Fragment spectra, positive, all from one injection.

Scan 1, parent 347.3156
strong (>30%): 89.0597
medium (5-30%): 151.0964 [C6H15O4+] 133.0858 107.0702 [C4H11O3+] 85.1012 [C6H13+]
ID: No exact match. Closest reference: Triethylene Glycol Monododecyl Ether, CCCCCCCCCCCCOCCOCCOCCO ([M+H]+ 319.2843), shifted by +28.0313 (+C2H4). Formula C20H42O4, [M+H]+. Suggests C2H4 more (chain two carbons longer, or two methyls). The formula is firmer than the structure. RT 442 s.

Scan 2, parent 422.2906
strong (>30%): 87.0441 [C4H7O2+]
medium (5-30%): 405.3562 195.1219 [C8H19O5+] 133.0856 123.1165 [C9H15+] 109.1012 [C8H13+] 89.0598 85.1012 [C6H13+] 81.0701 [C6H9+]
ID: Best ion formula, uncertain: C24H40NO5+. Another ion of the same compound would help confirm this. RT 429 s.

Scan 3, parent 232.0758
strong (>30%): 232.0757 [C16H10NO+ precursor] 204.0806 [C15H10N+] 105.0335 [C7H5O+]
medium (5-30%): 203.0726 [C15H9N+•] 177.0701 [C14H9+]
weak (<5%): 222.0900 205.0755
ID: Composition C16H10NO+; not identified further. Likely class: Benzene and substituted derivatives. RT 438 s.

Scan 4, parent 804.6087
strong (>30%): 133.0858 [C6H13O3+] 89.0597 [C4H9O2+]
medium (5-30%): 177.1118 [C8H17O4+] 117.0908 [C6H13O2+] 87.0440 [C4H7O2+] 85.1011 [C6H13+]
weak (<5%): 285.2767 184.0735 97.1012 [C7H13+] 83.0858
ID: C40H86NO14+; most likely C40H82O14 as [M+NH4]+. No structure assigned. Likely class: Organooxygen compounds. RT 427 s.
Ranked candidates for C40H82O14 [M+NH4]+: CCCCCCCCCCCCCCOCCOCCOCCOCCOCCOCCOCCOCCOCCOCCOCCOCCOCCO (49%) | other (51%)

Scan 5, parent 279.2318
strong (>30%): 279.2319 [C18H31O2+ precursor] 109.1011 [C8H13+] 95.0855 [C7H11+] 81.0700 [C6H9+]
medium (5-30%): 187.1479 173.1327 149.1321 [C11H17+] 149.0232 145.1010 [C11H13+] 137.1324 [C10H17+] 135.1168 [C10H15+] 131.0854 [C10H11+] 123.1167 [C9H15+] 121.1012 [C9H13+] 107.0854 [C8H11+] 93.0699 [C7H9+] 83.0856 [C6H11+] 79.0543 [C6H7+]
ID: Lipid FA 18:3 (C18H30O2, [M+H]+), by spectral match. (fatty acid). RT 427 s.

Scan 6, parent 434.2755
strong (>30%): 183.1743 [C12H23O+] 95.0855 [C7H11+]
medium (5-30%): 327.2165 [C18H31O5+] 255.1952 [C15H27O3+] 165.1638 [C12H21+] 145.0495 [C6H9O4+] 123.1167 [C9H15+] 109.1012 [C8H13+] 89.0598 [C4H9O2+] 85.1013 [C6H13+] 83.0857 [C6H11+] 81.0701 [C6H9+]
weak (<5%): 97.1010 [C7H13+]
ID: C21H40NO8+; most likely C21H36O8 as [M+NH4]+. No structure assigned. Likely class: Carboxylic acids and derivatives. RT 424 s.
Ranked candidates for C21H36O8 [M+NH4]+: CCCCCCCCCCCC(=O)OC(C)C(=O)OC(C)C(=O)OC(C)C(=O)O (in silico) (22%) | other (78%)

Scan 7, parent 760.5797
strong (>30%): 133.0859 [C6H13O3+] 89.0597 [C4H9O2+]
medium (5-30%): 177.1121 [C8H17O4+] 117.0910 [C6H13O2+] 97.1012 [C7H13+] 87.0441 [C4H7O2+] 85.1013 [C6H13+]
weak (<5%): 760.5880 743.5528 285.2789 [C18H37O2+] 111.1168 83.0856 [C6H11+]
ID: C38H82NO13+; most likely C38H78O13 as [M+NH4]+. No structure assigned. Likely class: Organooxygen compounds. RT 428 s.
Ranked candidates for C38H78O13 [M+NH4]+: CCCCCCCCCCCCCCOCCOCCOCCOCCOCCOCCOCCOCCOCCOCCOCCOCCO (30%) | other (70%)

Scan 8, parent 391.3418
strong (>30%): 89.0597
medium (5-30%): 391.3419 [C22H47O5+ precursor] 195.1226 [C8H19O5+] 133.0859 107.0703 [C4H11O3+] 85.1013 [C6H13+]
weak (<5%): 177.1120 151.0964 [C6H15O4+]
ID: Composition C22H47O5+; not identified further. Likely class: Organooxygen compounds. RT 438 s.

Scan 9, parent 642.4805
strong (>30%): 87.0441 [C4H7O2+]
medium (5-30%): 642.4847 [C32H68NO11+ precursor] 133.0860 [C6H13O3+] 89.0597 [C4H9O2+] 85.1012 [C6H13+]
weak (<5%): 219.1230 177.1117
ID: C32H68NO11+; most likely C32H64O11 as [M+NH4]+. No structure assigned. RT 426 s.
Ranked candidates for C32H64O11 [M+NH4]+: CCCCCCCCCCCCOCCOCCOCCOCCOCCOCCOCCOCCOCCOC(C)=O (44%) | CCCCCCCCCCCCOCCOCCOCCOCCOCCOCCOCCOCCOCCC(=O)OC (4%) | other (52%)

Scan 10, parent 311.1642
strong (>30%): 311.1641 [C20H23O3+ precursor] 161.0961 [C11H13O+ from *C(=O)c1ccc(C(C)(C)C)cc1] 135.0440 [C8H7O2+ methylenedioxybenzyl or methoxybenzoyl]
medium (5-30%): 177.0546 [C10H9O3+ from *C(=O)CC(=O)c1ccc(OC)cc1]
weak (<5%): 255.1019 [C16H15O3+ from *c1ccc(C(=O)CC(=O)c2ccc(OC)cc2)cc1] 203.1065 [C13H15O2+ from *C(=O)CC(=O)c1ccc(C(C)(C)C)cc1]
ID: Neutral formula C20H22O3 ([M+H]+); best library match Avobenzone, SMILES COc1ccc(C(=O)CC(=O)c2ccc(C(C)(C)C)cc2)cc1. (Linear 1,3-diarylpropanoids). RT 428 s.

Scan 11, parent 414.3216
strong (>30%): 148.0604 [C5H10NO4+] 130.0499 [C5H8NO3+] 102.0549 [C4H8NO2+] 84.0445 [C4H6NO+]
medium (5-30%): 95.0855 [C7H11+]
weak (<5%): 109.1012 [C8H13+] 85.1012 [C6H13+] 81.0700 [C6H9+]
ID: [M+H]+ of Glu-C18:0 (C23H43NO5); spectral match. C(=O)(O)CCC(NC(=O)CCCCCCCCCCCCCCCCC)C(=O)O Chain isomers are possible. RT 422 s.

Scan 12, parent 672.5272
strong (>30%): 133.0858 [C6H13O3+] 89.0597 [C4H9O2+]
medium (5-30%): 177.1121 [C8H17O4+] 117.0909 [C6H13O2+] 87.0441 [C4H7O2+] 85.1013 [C6H13+]
weak (<5%): 285.2787 97.1012 [C7H13+] 83.0856 [C6H11+]
ID: C34H74NO11+; most likely C34H70O11 as [M+NH4]+. No structure assigned. Likely class: Organooxygen compounds. RT 431 s.
Ranked candidates for C34H70O11 [M+NH4]+: CCCCCCCCCCCCCCOCCOCCOCCOCCOCCOCCOCCOCCOCCOCCO (50%) | other (50%)

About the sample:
Study organism: Homo sapiens
Mass spectrometer: Q Exactive
Study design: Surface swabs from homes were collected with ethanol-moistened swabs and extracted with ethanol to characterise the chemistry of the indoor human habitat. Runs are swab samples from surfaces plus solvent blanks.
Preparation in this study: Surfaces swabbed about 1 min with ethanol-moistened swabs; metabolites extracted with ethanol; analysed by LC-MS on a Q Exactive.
Extract: ethanol
Setting: house
Material: surface swab
Project: Homechem LCMS data
MassIVE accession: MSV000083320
